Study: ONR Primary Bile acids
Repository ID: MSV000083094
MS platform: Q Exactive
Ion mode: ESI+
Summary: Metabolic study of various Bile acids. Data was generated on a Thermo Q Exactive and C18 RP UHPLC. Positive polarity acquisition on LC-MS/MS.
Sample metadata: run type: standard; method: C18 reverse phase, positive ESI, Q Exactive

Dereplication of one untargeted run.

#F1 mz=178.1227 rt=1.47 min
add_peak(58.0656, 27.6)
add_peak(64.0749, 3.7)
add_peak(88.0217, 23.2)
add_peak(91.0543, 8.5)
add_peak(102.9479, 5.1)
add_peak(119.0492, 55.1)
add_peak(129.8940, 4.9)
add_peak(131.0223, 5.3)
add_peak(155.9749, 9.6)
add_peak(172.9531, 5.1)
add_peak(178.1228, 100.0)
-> Composition C11H16NO+; not identified further. (p = 1.00).
Peak assignments: 178.1228: C11H16NO+ precursor | 119.0492: C8H7O+ (C3H9N lost) | 91.0543: C7H7+ (C4H9NO lost) | 58.0656: C3H8N+
Chance of each structure for C11H16NO [M]+: trimethyl(phenacyl)azanium, C[N+](C)(C)CC(=O)c1ccccc1, p=0.23 | (3-formylphenyl)methyl-trimethylazanium, C[N+](C)(C)Cc1cccc(C=O)c1, p=0.18 | (2-formylphenyl)methyl-trimethylazanium, C[N+](C)(C)Cc1ccccc1C=O, p=0.17 | (4-formylphenyl)methyl-trimethylazanium, C[N+](C)(C)Cc1ccc(C=O)cc1, p=0.04 | none of these, p=0.38

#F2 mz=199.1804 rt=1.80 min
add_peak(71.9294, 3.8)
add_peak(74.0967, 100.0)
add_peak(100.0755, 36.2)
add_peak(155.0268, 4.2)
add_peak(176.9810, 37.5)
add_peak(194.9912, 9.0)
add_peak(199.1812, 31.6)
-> Ion C11H23N2O+, likely [M+H]+ of C11H22N2O; structure open. Likely class: Organic carbonic acids and derivatives. (p = 0.95).
Peak assignments: 199.1812: C11H23N2O+ precursor | 100.0755: C5H10NO+ (C6H13N lost) | 74.0967: C4H12N+
Chance of each structure for C11H22N2O [M+H]+: 3-cyclohexyl-1,1-diethylurea, CCN(CC)C(=O)NC1CCCCC1, p=0.21 | none of these, p=0.79

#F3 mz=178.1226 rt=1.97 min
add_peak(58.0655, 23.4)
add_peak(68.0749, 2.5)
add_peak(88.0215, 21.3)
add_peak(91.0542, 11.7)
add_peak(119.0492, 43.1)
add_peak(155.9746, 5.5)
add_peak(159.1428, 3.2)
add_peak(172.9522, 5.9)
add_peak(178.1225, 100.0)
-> Composition C11H16NO+; not identified further. (p = 1.00).
Peak assignments: 178.1225: C11H16NO+ precursor | 119.0492: C8H7O+ (C3H9N lost) | 91.0542: C7H7+ (C4H9NO lost) | 58.0655: C3H8N+
Chance of each structure for C11H16NO [M]+: (3-formylphenyl)methyl-trimethylazanium, C[N+](C)(C)Cc1cccc(C=O)c1, p=0.34 | (2-formylphenyl)methyl-trimethylazanium, C[N+](C)(C)Cc1ccccc1C=O, p=0.27 | trimethyl(phenacyl)azanium, C[N+](C)(C)CC(=O)c1ccccc1, p=0.16 | (4-formylphenyl)methyl-trimethylazanium, C[N+](C)(C)Cc1ccc(C=O)cc1, p=0.04 | none of these, p=0.19

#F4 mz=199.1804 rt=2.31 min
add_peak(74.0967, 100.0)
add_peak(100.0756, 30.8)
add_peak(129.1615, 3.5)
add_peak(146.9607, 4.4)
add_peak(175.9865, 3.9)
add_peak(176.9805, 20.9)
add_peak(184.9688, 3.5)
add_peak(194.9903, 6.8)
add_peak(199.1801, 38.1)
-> Ion C11H23N2O+, likely [M+H]+ of C11H22N2O; structure open. Likely class: Organic carbonic acids and derivatives. (p = 0.95).
Peak assignments: 199.1801: C11H23N2O+ precursor | 100.0756: C5H10NO+ (C6H13N lost) | 74.0967: C4H12N+
Chance of each structure for C11H22N2O [M+H]+: 3-cyclohexyl-1,1-diethylurea, CCN(CC)C(=O)NC1CCCCC1, p=0.21 | none of these, p=0.79

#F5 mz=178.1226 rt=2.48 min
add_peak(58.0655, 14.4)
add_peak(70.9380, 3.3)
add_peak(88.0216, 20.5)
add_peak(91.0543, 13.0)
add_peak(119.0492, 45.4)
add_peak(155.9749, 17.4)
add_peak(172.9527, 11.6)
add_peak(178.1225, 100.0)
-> Composition C11H16NO+; not identified further. (p = 1.00).
Peak assignments: 178.1225: C11H16NO+ precursor | 119.0492: C8H7O+ (C3H9N lost) | 91.0543: C7H7+ (C4H9NO lost) | 58.0655: C3H8N+
Chance of each structure for C11H16NO [M]+: trimethyl(phenacyl)azanium, C[N+](C)(C)CC(=O)c1ccccc1, p=0.23 | (3-formylphenyl)methyl-trimethylazanium, C[N+](C)(C)Cc1cccc(C=O)c1, p=0.18 | (2-formylphenyl)methyl-trimethylazanium, C[N+](C)(C)Cc1ccccc1C=O, p=0.17 | (4-formylphenyl)methyl-trimethylazanium, C[N+](C)(C)Cc1ccc(C=O)cc1, p=0.04 | none of these, p=0.38

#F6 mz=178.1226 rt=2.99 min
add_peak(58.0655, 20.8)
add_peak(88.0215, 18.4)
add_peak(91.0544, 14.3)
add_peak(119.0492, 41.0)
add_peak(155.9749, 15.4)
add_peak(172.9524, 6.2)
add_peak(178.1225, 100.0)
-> Composition C11H16NO+; not identified further. (p = 1.00).
Peak assignments: 178.1225: C11H16NO+ precursor | 119.0492: C8H7O+ (C3H9N lost) | 91.0544: C7H7+ (C4H9NO lost) | 58.0655: C3H8N+
Chance of each structure for C11H16NO [M]+: trimethyl(phenacyl)azanium, C[N+](C)(C)CC(=O)c1ccccc1, p=0.23 | (3-formylphenyl)methyl-trimethylazanium, C[N+](C)(C)Cc1cccc(C=O)c1, p=0.18 | (2-formylphenyl)methyl-trimethylazanium, C[N+](C)(C)Cc1ccccc1C=O, p=0.17 | (4-formylphenyl)methyl-trimethylazanium, C[N+](C)(C)Cc1ccc(C=O)cc1, p=0.04 | none of these, p=0.38

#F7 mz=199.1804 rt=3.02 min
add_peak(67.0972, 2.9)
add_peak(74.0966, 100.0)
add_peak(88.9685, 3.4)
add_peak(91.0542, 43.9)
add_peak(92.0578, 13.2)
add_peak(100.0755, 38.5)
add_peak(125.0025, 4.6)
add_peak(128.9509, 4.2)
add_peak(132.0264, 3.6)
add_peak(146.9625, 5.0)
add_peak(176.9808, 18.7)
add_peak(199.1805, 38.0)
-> Ion C11H23N2O+, likely [M+H]+ of C11H22N2O; structure open. Likely class: Organic carbonic acids and derivatives. (p = 0.93).
Peak assignments: 199.1805: C11H23N2O+ precursor | 100.0755: C5H10NO+ (C6H13N lost) | 91.0542: C7H7+ | 74.0966: C4H12N+
Chance of each structure for C11H22N2O [M+H]+: 3-cyclohexyl-1,1-diethylurea, CCN(CC)C(=O)NC1CCCCC1, p=0.21 | none of these, p=0.79

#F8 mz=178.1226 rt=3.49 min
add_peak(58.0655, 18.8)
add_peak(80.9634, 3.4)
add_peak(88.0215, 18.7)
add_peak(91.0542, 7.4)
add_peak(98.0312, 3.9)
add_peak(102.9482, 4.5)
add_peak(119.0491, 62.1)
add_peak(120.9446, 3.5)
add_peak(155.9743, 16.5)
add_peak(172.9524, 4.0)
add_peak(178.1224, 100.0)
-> Composition C11H16NO+; not identified further. (p = 1.00).
Peak assignments: 178.1224: C11H16NO+ precursor | 119.0491: C8H7O+ (C3H9N lost) | 91.0542: C7H7+ (C4H9NO lost) | 58.0655: C3H8N+
Chance of each structure for C11H16NO [M]+: trimethyl(phenacyl)azanium, C[N+](C)(C)CC(=O)c1ccccc1, p=0.23 | (3-formylphenyl)methyl-trimethylazanium, C[N+](C)(C)Cc1cccc(C=O)c1, p=0.18 | (2-formylphenyl)methyl-trimethylazanium, C[N+](C)(C)Cc1ccccc1C=O, p=0.17 | (4-formylphenyl)methyl-trimethylazanium, C[N+](C)(C)Cc1ccc(C=O)cc1, p=0.04 | none of these, p=0.38

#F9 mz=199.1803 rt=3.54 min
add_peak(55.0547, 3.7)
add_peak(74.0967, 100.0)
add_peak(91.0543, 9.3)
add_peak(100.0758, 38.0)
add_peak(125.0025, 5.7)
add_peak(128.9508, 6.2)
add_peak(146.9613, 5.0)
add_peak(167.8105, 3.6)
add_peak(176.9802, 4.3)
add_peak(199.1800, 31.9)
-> Ion C11H23N2O+, likely [M+H]+ of C11H22N2O; structure open. Likely class: Organic carbonic acids and derivatives. (p = 0.93).
Peak assignments: 199.1800: C11H23N2O+ precursor | 100.0758: C5H10NO+ (C6H13N lost) | 91.0543: C7H7+ | 74.0967: C4H12N+
Chance of each structure for C11H22N2O [M+H]+: 3-cyclohexyl-1,1-diethylurea, CCN(CC)C(=O)NC1CCCCC1, p=0.20 | none of these, p=0.80

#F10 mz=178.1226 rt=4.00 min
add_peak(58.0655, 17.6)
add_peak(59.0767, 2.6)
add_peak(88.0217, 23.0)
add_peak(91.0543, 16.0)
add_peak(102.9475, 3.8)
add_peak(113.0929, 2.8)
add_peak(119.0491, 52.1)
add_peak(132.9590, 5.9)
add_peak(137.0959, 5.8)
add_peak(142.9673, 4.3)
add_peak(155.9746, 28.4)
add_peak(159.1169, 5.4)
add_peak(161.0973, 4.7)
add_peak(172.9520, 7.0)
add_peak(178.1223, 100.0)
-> Composition C11H16NO+; not identified further. (p = 1.00).
Peak assignments: 178.1223: C11H16NO+ precursor | 137.0959: C9H13O+ (C2H3N lost) | 119.0491: C8H7O+ (C3H9N lost) | 91.0543: C7H7+ (C4H9NO lost) | 58.0655: C3H8N+
Chance of each structure for C11H16NO [M]+: trimethyl(phenacyl)azanium, C[N+](C)(C)CC(=O)c1ccccc1, p=0.23 | (3-formylphenyl)methyl-trimethylazanium, C[N+](C)(C)Cc1cccc(C=O)c1, p=0.18 | (2-formylphenyl)methyl-trimethylazanium, C[N+](C)(C)Cc1ccccc1C=O, p=0.17 | (4-formylphenyl)methyl-trimethylazanium, C[N+](C)(C)Cc1ccc(C=O)cc1, p=0.04 | none of these, p=0.38

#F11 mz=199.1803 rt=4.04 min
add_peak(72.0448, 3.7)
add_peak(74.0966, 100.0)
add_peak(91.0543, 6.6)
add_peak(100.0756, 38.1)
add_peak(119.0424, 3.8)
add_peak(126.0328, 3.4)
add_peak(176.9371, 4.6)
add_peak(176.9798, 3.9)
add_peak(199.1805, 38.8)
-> Ion C11H23N2O+, likely [M+H]+ of C11H22N2O; structure open. Likely class: Organic carbonic acids and derivatives. (p = 0.95).
Peak assignments: 199.1805: C11H23N2O+ precursor | 100.0756: C5H10NO+ (C6H13N lost) | 91.0543: C7H7+ | 74.0966: C4H12N+
Chance of each structure for C11H22N2O [M+H]+: 3-cyclohexyl-1,1-diethylurea, CCN(CC)C(=O)NC1CCCCC1, p=0.21 | none of these, p=0.79

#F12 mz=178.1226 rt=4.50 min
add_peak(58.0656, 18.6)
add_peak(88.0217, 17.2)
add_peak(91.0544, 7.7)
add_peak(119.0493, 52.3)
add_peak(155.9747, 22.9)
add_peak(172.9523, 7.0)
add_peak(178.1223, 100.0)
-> Composition C11H16NO+; not identified further. (p = 1.00).
Peak assignments: 178.1223: C11H16NO+ precursor | 119.0493: C8H7O+ (C3H9N lost) | 91.0544: C7H7+ (C4H9NO lost) | 58.0656: C3H8N+
Chance of each structure for C11H16NO [M]+: trimethyl(phenacyl)azanium, C[N+](C)(C)CC(=O)c1ccccc1, p=0.23 | (3-formylphenyl)methyl-trimethylazanium, C[N+](C)(C)Cc1cccc(C=O)c1, p=0.18 | (2-formylphenyl)methyl-trimethylazanium, C[N+](C)(C)Cc1ccccc1C=O, p=0.17 | (4-formylphenyl)methyl-trimethylazanium, C[N+](C)(C)Cc1ccc(C=O)cc1, p=0.04 | none of these, p=0.38

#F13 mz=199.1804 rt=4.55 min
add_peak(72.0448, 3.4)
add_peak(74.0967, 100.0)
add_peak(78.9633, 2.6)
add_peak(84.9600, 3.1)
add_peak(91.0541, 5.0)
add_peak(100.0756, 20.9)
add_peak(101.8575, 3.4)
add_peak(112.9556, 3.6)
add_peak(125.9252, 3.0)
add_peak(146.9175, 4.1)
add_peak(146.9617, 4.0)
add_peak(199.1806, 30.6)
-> Ion C11H23N2O+, likely [M+H]+ of C11H22N2O; structure open. Likely class: Organic carbonic acids and derivatives. (p = 0.93).
Peak assignments: 199.1806: C11H23N2O+ precursor | 100.0756: C5H10NO+ (C6H13N lost) | 91.0541: C7H7+ | 74.0967: C4H12N+
Chance of each structure for C11H22N2O [M+H]+: 3-cyclohexyl-1,1-diethylurea, CCN(CC)C(=O)NC1CCCCC1, p=0.20 | none of these, p=0.80

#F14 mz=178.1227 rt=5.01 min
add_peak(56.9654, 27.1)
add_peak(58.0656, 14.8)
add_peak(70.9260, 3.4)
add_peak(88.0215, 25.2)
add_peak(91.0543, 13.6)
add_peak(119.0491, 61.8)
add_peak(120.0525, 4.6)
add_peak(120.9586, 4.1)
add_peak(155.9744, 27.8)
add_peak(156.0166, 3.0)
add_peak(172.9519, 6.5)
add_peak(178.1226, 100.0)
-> Composition C11H16NO+; not identified further. (p = 1.00).
Peak assignments: 178.1226: C11H16NO+ precursor | 119.0491: C8H7O+ (C3H9N lost) | 91.0543: C7H7+ (C4H9NO lost) | 58.0656: C3H8N+
Chance of each structure for C11H16NO [M]+: trimethyl(phenacyl)azanium, C[N+](C)(C)CC(=O)c1ccccc1, p=0.23 | (3-formylphenyl)methyl-trimethylazanium, C[N+](C)(C)Cc1cccc(C=O)c1, p=0.18 | (2-formylphenyl)methyl-trimethylazanium, C[N+](C)(C)Cc1ccccc1C=O, p=0.17 | (4-formylphenyl)methyl-trimethylazanium, C[N+](C)(C)Cc1ccc(C=O)cc1, p=0.04 | none of these, p=0.38

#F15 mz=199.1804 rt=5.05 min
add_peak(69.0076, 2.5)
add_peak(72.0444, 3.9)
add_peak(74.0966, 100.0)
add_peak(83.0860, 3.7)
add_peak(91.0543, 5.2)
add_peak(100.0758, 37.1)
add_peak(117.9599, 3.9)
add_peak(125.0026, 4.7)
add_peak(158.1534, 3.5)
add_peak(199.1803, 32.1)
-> Ion C11H23N2O+, likely [M+H]+ of C11H22N2O; structure open. Likely class: Organic carbonic acids and derivatives. (p = 0.95).
Peak assignments: 199.1803: C11H23N2O+ precursor | 100.0758: C5H10NO+ (C6H13N lost) | 91.0543: C7H7+ | 74.0966: C4H12N+
Chance of each structure for C11H22N2O [M+H]+: 3-cyclohexyl-1,1-diethylurea, CCN(CC)C(=O)NC1CCCCC1, p=0.20 | none of these, p=0.80

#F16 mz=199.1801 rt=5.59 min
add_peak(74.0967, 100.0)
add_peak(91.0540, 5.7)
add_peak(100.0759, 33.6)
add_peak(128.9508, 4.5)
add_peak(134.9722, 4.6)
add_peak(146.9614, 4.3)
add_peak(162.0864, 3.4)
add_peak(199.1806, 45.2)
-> Ion C11H23N2O+, likely [M+H]+ of C11H22N2O; structure open. Likely class: Organic carbonic acids and derivatives. (p = 0.93).
Peak assignments: 199.1806: C11H23N2O+ precursor | 100.0759: C5H10NO+ (C6H13N lost) | 91.0540: C7H7+ | 74.0967: C4H12N+
Chance of each structure for C11H22N2O [M+H]+: 3-cyclohexyl-1,1-diethylurea, CCN(CC)C(=O)NC1CCCCC1, p=0.20 | none of these, p=0.80

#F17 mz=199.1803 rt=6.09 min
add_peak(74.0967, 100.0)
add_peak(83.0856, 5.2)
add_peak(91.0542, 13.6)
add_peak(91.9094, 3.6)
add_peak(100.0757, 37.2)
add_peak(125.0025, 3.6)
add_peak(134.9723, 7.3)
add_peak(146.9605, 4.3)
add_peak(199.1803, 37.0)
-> Ion C11H23N2O+, likely [M+H]+ of C11H22N2O; structure open. Likely class: Organic carbonic acids and derivatives. (p = 0.93).
Peak assignments: 199.1803: C11H23N2O+ precursor | 100.0757: C5H10NO+ (C6H13N lost) | 91.0542: C7H7+ | 83.0856: C6H11+ | 74.0967: C4H12N+
Chance of each structure for C11H22N2O [M+H]+: 3-cyclohexyl-1,1-diethylurea, CCN(CC)C(=O)NC1CCCCC1, p=0.20 | none of these, p=0.80

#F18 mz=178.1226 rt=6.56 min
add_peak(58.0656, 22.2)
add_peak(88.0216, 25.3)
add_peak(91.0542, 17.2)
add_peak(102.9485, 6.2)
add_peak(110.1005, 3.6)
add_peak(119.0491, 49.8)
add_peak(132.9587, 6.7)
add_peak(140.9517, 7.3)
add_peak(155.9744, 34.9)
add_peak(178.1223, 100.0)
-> Composition C11H16NO+; not identified further. (p = 1.00).
Peak assignments: 178.1223: C11H16NO+ precursor | 119.0491: C8H7O+ (C3H9N lost) | 91.0542: C7H7+ (C4H9NO lost) | 58.0656: C3H8N+
Chance of each structure for C11H16NO [M]+: trimethyl(phenacyl)azanium, C[N+](C)(C)CC(=O)c1ccccc1, p=0.23 | (3-formylphenyl)methyl-trimethylazanium, C[N+](C)(C)Cc1cccc(C=O)c1, p=0.18 | (2-formylphenyl)methyl-trimethylazanium, C[N+](C)(C)Cc1ccccc1C=O, p=0.17 | (4-formylphenyl)methyl-trimethylazanium, C[N+](C)(C)Cc1ccc(C=O)cc1, p=0.04 | none of these, p=0.38

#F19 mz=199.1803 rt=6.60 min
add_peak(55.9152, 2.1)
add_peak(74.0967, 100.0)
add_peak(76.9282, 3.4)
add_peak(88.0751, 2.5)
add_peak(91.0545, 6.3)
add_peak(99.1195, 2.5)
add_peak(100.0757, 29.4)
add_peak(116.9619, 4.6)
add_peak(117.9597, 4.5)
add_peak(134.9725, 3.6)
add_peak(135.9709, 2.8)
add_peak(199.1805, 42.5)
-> Ion C11H23N2O+, likely [M+H]+ of C11H22N2O; structure open. (p = 0.92).
Peak assignments: 199.1805: C11H23N2O+ precursor | 100.0757: C5H10NO+ (C6H13N lost) | 91.0545: C7H7+ | 74.0967: C4H12N+
Chance of each structure for C11H22N2O [M+H]+: 3-cyclohexyl-1,1-diethylurea, CCN(CC)C(=O)NC1CCCCC1, p=0.20 | none of these, p=0.80

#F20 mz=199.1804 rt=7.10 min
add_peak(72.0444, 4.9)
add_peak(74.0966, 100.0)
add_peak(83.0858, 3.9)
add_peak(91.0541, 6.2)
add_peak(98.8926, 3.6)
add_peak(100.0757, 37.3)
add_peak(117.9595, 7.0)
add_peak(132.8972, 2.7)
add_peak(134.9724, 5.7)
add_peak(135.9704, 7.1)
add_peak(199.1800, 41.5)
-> Ion C11H23N2O+, likely [M+H]+ of C11H22N2O; structure open. Likely class: Organic carbonic acids and derivatives. (p = 0.97).
Peak assignments: 199.1800: C11H23N2O+ precursor | 100.0757: C5H10NO+ (C6H13N lost) | 91.0541: C7H7+ | 74.0966: C4H12N+ | 72.0444: C3H6NO+
Chance of each structure for C11H22N2O [M+H]+: 3-cyclohexyl-1,1-diethylurea, CCN(CC)C(=O)NC1CCCCC1, p=0.27 | none of these, p=0.73

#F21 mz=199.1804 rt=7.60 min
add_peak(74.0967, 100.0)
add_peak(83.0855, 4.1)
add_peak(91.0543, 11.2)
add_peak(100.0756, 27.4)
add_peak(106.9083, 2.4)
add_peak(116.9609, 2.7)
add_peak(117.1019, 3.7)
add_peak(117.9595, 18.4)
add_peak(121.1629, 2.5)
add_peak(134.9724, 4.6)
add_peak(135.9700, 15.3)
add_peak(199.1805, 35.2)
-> Ion C11H23N2O+, likely [M+H]+ of C11H22N2O; structure open. Likely class: Organic carbonic acids and derivatives. (p = 0.93).
Peak assignments: 199.1805: C11H23N2O+ precursor | 100.0756: C5H10NO+ (C6H13N lost) | 91.0543: C7H7+ | 83.0855: C6H11+ | 74.0967: C4H12N+
Chance of each structure for C11H22N2O [M+H]+: 3-cyclohexyl-1,1-diethylurea, CCN(CC)C(=O)NC1CCCCC1, p=0.38 | none of these, p=0.62

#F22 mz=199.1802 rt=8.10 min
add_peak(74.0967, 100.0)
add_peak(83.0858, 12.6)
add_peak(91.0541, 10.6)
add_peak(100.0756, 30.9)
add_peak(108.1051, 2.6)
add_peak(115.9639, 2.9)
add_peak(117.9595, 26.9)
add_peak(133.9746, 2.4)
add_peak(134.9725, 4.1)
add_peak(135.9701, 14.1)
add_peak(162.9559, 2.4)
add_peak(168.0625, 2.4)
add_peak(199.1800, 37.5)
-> Ion C11H23N2O+, likely [M+H]+ of C11H22N2O; structure open. Likely class: Organic carbonic acids and derivatives. (p = 0.94).
Peak assignments: 199.1800: C11H23N2O+ precursor | 100.0756: C5H10NO+ (C6H13N lost) | 91.0541: C7H7+ | 83.0858: C6H11+ | 74.0967: C4H12N+
Chance of each structure for C11H22N2O [M+H]+: 3-cyclohexyl-1,1-diethylurea, CCN(CC)C(=O)NC1CCCCC1, p=0.38 | none of these, p=0.62

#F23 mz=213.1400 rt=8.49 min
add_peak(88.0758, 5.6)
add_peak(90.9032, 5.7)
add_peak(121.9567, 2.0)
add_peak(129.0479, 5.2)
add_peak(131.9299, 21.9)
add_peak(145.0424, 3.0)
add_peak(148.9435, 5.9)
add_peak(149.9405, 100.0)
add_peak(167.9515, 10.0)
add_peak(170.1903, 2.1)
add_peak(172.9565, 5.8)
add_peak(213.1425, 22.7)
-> No annotation.

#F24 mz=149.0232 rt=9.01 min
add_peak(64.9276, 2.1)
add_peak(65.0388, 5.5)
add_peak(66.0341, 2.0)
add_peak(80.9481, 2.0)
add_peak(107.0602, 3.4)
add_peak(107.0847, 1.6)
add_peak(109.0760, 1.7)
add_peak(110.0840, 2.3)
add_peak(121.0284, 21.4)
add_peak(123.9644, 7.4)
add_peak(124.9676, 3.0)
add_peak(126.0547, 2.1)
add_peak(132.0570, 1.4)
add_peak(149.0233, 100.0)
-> Composition C8H5O3+; not identified further. (p = 0.94).
Peak assignments: 149.0233: C8H5O3+ precursor | 121.0284: C7H5O2+ (CO lost) | 65.0388: C5H5+ (C3O3 lost)

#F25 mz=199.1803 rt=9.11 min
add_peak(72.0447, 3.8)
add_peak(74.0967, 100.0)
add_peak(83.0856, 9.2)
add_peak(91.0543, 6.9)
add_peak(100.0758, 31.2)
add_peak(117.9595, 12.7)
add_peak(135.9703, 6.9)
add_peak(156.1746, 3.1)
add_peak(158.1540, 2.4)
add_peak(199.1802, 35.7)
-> Ion C11H23N2O+, likely [M+H]+ of C11H22N2O; structure open. (p = 0.97).
Peak assignments: 199.1802: C11H23N2O+ precursor | 100.0758: C5H10NO+ (C6H13N lost) | 91.0543: C7H7+ | 83.0856: C6H11+ | 74.0967: C4H12N+
Chance of each structure for C11H22N2O [M+H]+: 3-cyclohexyl-1,1-diethylurea, CCN(CC)C(=O)NC1CCCCC1, p=0.27 | none of these, p=0.73

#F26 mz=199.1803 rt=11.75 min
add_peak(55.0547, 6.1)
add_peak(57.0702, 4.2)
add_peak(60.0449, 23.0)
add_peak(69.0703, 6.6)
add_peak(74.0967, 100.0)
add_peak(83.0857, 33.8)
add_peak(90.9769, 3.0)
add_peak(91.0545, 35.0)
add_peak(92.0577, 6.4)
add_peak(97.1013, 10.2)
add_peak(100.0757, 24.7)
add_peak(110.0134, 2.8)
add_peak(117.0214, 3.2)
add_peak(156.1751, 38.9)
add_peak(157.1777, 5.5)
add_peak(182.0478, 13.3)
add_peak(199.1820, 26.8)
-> Ion C11H23N2O+, likely [M+H]+ of C11H22N2O; structure open. (p = 0.85).
Peak assignments: 199.1820: C11H23N2O+ precursor | 156.1751: C10H22N+ (HNCO lost) | 100.0757: C5H10NO+ (C6H13N lost) | 97.1013: C7H13+ | 91.0545: C7H7+ | 83.0857: C6H11+ | 74.0967: C4H12N+ | 69.0703: C5H9+ | 60.0449: C2H6NO+ | 57.0702: C4H9+ | 55.0547: C4H7+
